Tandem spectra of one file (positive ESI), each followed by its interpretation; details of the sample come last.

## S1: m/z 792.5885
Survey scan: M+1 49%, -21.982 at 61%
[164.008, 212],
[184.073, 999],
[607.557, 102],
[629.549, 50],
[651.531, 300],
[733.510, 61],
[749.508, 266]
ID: ether phosphatidylcholine; PC O-38:6; C46H82NO7P; [M+H]+. Eluted at 7.8 min. Collision energy 23.
Peak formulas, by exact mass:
  184.073 C5H15NO4P+
  629.549 C41H73O4+
  651.531 C36H76O7P+

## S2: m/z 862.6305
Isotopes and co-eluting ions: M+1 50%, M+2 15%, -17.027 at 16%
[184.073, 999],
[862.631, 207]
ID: Lipid PC 42:6 (C50H88NO8P, [M+H]+); chains and positions are not fixed. Confidence 0.97. Eluted at 7.9 min. Collision energy 23.
Peak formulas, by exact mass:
  184.073 C5H15NO4P+
  862.631 C50H89NO8P+ precursor

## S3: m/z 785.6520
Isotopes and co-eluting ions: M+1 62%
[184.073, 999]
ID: Lipid SM 40:2;O2 (C45H89N2O6P, [M+H]+); chains and positions are not fixed. Confidence 0.92. Eluted at 7.8 min. Collision energy 23.
Peak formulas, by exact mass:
  184.073 C5H15NO4P+

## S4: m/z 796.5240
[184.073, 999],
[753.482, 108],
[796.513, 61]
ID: Composition C45H76NNaO7P+; not identified further. Another ion of the same compound would help confirm this. Confidence 0.98. Eluted at 7.5 min. Collision energy 23.
Peak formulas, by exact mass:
  753.482 C43H71NaO7P+ (loss of C2H5N)

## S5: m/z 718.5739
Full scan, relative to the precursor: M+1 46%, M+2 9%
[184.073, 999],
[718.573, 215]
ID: Lipid PC O-32:1 (C40H80NO7P, [M+H]+); chains and positions are not fixed. Confidence 0.97. Eluted at 7.7 min. Collision energy 23.
Peak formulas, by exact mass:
  184.073 C5H15NO4P+
  718.573 C40H81NO7P+ precursor

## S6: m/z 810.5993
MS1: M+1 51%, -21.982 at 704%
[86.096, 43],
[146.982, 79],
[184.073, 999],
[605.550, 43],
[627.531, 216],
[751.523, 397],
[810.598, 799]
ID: Composition C44H86NNaO8P+; not identified further. Confidence 0.95. Eluted at 8.0 min. Collision energy 23.
Peak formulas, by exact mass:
  86.096 C5H12N+
  146.982 C2H5NaO4P+
  627.531 C39H72NaO4+
  751.523 C41H77NaO8P+ (loss of C3H9N)
  810.598 C44H86NNaO8P+ precursor

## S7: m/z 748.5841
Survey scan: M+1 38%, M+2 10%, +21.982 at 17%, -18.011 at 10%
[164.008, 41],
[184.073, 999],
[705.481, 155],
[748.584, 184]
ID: [M+H]+ of PC 33:0, C41H82NO8P (rule-based lipid annotation). Eluted at 7.7 min. Collision energy 23.
Peak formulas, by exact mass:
  184.073 C5H15NO4P+
  748.584 C41H83NO8P+ precursor

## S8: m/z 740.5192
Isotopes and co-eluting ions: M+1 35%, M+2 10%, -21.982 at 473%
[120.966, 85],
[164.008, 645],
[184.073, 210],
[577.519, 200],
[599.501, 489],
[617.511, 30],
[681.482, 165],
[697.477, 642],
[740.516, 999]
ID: Composition C39H76NNaO8P+; not identified further. Another ion of the same compound would help confirm this. Confidence 0.97. Eluted at 7.5 min. Collision energy 23.
Peak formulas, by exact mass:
  164.008 C2H8NNaO4P+
  577.519 C37H69O4+
  599.501 C37H68NaO4+
  617.511 C37H70NaO5+
  681.482 C37H71NaO7P+ (loss of C2H5NO)
  697.477 C37H71NaO8P+ (loss of C2H5N)
  740.516 C39H76NNaO8P+ precursor

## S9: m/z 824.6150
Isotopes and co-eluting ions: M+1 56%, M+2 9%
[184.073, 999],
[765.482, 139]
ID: Composition C47H87NO8P+; not identified further. Likely class: Glycerophospholipids. Confidence 0.99. Eluted at 7.8 min. Collision energy 23.
Peak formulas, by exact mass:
  184.073 C5H15NO4P+

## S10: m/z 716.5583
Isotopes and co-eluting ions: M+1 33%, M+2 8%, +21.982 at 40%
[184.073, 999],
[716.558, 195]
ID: Ion C40H79NO7P+, likely [M+H]+ of C40H78NO7P; structure open. Confidence 0.98. Eluted at 7.5 min. Collision energy 23.
Peak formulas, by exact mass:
  184.073 C5H15NO4P+
  716.558 C40H79NO7P+ precursor

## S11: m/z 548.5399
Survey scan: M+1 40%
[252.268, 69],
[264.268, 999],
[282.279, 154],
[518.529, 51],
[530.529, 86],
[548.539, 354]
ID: Composition C36H70NO2+; not identified further. Likely class: Sphingolipids. Confidence 1.00. Eluted at 7.9 min. Collision energy 23.
Peak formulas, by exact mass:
  252.268 C17H34N+
  264.268 C18H34N+
  282.279 C18H36NO+
  518.529 C35H68NO+ (loss of CH2O)
  530.529 C36H68NO+ (loss of H2O)
  548.539 C36H70NO2+ precursor

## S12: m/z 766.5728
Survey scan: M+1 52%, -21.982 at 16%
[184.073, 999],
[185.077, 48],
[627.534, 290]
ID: Lipid: PC O-36:5 (C44H80NO7P, [M+H]+). Eluted at 7.5 min. Collision energy 23.
Peak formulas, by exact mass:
  184.073 C5H15NO4P+
  627.534 C41H71O4+

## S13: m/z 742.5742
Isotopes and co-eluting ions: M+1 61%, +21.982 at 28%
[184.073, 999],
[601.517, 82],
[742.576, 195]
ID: Ion C42H81NO7P+, likely [M+H]+ of C42H80NO7P; structure open. Likely class: Glycerophospholipids. Confidence 0.96. Eluted at 7.5 min. Collision energy 23.
Peak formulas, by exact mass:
  184.073 C5H15NO4P+
  601.517 C39H69O4+
  742.576 C42H81NO7P+ precursor

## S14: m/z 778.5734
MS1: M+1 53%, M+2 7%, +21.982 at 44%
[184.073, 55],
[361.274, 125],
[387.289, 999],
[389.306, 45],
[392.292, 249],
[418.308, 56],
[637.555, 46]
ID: Composition C45H81NO7P+; not identified further. Confidence 1.00. Eluted at 8.0 min. Collision energy 23.
Peak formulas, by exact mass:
  184.073 C5H15NO4P+
  361.274 C23H37O3+
  387.289 C25H39O3+
  389.306 C25H41O3+
  392.292 C20H43NO4P+
  418.308 C22H45NO4P+
  637.555 C43H73O3+

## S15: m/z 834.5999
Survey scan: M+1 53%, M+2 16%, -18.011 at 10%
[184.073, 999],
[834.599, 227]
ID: Ion C48H85NO8P+, likely [M+H]+ of C48H84NO8P; structure open. Confidence 0.92. Eluted at 7.6 min. Collision energy 23.
Peak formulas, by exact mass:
  184.073 C5H15NO4P+
  834.599 C48H85NO8P+ precursor

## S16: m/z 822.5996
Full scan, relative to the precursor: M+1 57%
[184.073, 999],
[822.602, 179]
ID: Ion formula probably C47H85NO8P+. Eluted at 7.5 min. Collision energy 23.
Peak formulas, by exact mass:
  184.073 C5H15NO4P+
  822.602 C47H85NO8P+ precursor

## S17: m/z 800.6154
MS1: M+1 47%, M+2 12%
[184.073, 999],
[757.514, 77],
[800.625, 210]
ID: Ion C45H87NO8P+, likely [M+H]+ of C45H86NO8P; structure open. Likely class: Glycerophospholipids. Confidence 0.94. Eluted at 8.0 min. Collision energy 23.
Peak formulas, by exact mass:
  184.073 C5H15NO4P+
  800.625 C45H87NO8P+ precursor

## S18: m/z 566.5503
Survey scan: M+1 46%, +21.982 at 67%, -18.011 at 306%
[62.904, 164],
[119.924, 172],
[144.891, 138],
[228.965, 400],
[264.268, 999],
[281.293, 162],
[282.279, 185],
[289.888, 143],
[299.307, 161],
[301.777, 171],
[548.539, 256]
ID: Fragments are those of a ceramide. Mass fits Cer 18:1;O2/18:0, C36H71NO3, as [M+H]+. Eluted at 7.9 min. Collision energy 23.
Peak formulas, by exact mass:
  264.268 C18H34N+
  282.279 C18H36NO+
  548.539 C36H70NO2+ (loss of H2O)

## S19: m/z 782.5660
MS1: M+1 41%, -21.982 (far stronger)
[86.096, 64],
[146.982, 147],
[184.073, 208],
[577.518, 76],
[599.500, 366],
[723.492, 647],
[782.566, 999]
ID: Composition C42H82NNaO8P+; not identified further. Likely class: Glycerophospholipids. Confidence 0.97. Eluted at 7.6 min. Collision energy 23.
Peak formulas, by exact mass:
  86.096 C5H12N+
  146.982 C2H5NaO4P+
  577.518 C37H69O4+
  599.500 C37H68NaO4+
  723.492 C39H73NaO8P+ (loss of C3H9N)
  782.566 C42H82NNaO8P+ precursor

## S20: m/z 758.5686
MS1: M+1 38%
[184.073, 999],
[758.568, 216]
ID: Ion C42H81NO8P+, likely [M+H]+ of C42H80NO8P; structure open. Confidence 0.97. Eluted at 7.6 min. Collision energy 23.
Peak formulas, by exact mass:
  184.073 C5H15NO4P+
  758.568 C42H81NO8P+ precursor

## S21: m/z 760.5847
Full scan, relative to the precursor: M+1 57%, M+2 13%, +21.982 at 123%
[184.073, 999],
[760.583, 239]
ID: Ion C42H83NO8P+, likely [M+H]+ of C42H82NO8P; structure open. Confidence 0.95. Eluted at 7.4 min. Collision energy 23.
Peak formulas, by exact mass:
  184.073 C5H15NO4P+
  760.583 C42H83NO8P+ precursor

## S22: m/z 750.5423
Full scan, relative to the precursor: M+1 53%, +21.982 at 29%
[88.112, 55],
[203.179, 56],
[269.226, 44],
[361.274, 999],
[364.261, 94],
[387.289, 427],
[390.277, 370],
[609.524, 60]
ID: Ion C43H77NO7P+, likely [M+H]+ of C43H76NO7P; structure open. Confidence 0.96. Eluted at 7.5 min. Collision energy 23.
Peak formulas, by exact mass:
  88.112 C5H14N+
  203.179 C15H23+
  269.226 C20H29+
  361.274 C23H37O3+
  364.261 C18H39NO4P+
  387.289 C25H39O3+
  390.277 C20H41NO4P+
  609.524 C41H69O3+

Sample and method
Species: Homo sapiens
Acquired on: Thermo Orbitrap Exploris 240
Preparation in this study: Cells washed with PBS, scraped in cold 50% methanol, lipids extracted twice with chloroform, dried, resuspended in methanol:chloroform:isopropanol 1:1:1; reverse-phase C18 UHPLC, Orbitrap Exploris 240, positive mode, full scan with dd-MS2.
Time: 48 hours post infection
Strain: HFF-hTERT fibroblasts
Treatment: HCMV infection (TB40/E-GFP)
Material: cultured fibroblast cells
Sample: chromatography: Reversed phase; Phenomenex Kinetex C18 (100 x 2.1mm,2.6um)
Title: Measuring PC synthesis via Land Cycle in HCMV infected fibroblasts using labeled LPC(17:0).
